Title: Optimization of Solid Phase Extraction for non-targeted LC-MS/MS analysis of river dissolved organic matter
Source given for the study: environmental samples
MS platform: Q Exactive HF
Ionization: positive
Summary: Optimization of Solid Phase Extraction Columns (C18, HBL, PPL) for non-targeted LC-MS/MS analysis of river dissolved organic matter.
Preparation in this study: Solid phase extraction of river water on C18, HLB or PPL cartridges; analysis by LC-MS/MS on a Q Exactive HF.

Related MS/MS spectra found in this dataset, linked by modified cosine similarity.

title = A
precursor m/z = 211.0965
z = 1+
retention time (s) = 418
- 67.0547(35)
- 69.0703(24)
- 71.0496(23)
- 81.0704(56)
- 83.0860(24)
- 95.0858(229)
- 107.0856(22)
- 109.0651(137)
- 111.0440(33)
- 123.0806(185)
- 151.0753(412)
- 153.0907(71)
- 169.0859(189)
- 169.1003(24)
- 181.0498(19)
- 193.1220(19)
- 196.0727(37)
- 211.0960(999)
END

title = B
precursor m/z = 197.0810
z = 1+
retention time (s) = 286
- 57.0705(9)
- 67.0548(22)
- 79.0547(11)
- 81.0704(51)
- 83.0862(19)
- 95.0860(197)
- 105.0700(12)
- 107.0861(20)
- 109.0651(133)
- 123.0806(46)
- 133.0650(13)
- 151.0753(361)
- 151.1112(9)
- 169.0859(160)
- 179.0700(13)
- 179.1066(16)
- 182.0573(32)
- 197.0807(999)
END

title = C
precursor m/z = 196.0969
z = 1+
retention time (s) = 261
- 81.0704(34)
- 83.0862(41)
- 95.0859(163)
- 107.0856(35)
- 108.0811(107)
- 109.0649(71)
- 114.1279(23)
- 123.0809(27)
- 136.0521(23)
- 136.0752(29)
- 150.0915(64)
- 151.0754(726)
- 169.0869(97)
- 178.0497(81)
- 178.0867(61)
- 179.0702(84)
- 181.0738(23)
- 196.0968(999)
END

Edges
A - B: 14.0155 (+CH2)
B - C: 0.9841 (+O -HN)

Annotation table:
B: Neutral losses: CO (carbon monoxide) to 169.0859, CH2O2 (formic acid (or H2O + CO)) to 151.0753. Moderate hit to Cantharidin, C12CCC(O1)C1(C)C(=O)OC(=O)C21C; C10H12O4 as [M+H]+. The formula is firmer than the structure.
A: analog of B with +CH2: C11H14O4 as [M+H]+ (level 3). Probably one more CH2 (methylated form or homolog); the site is not known.
C: Ion formula C10H14NO3+; adduct and structure open.
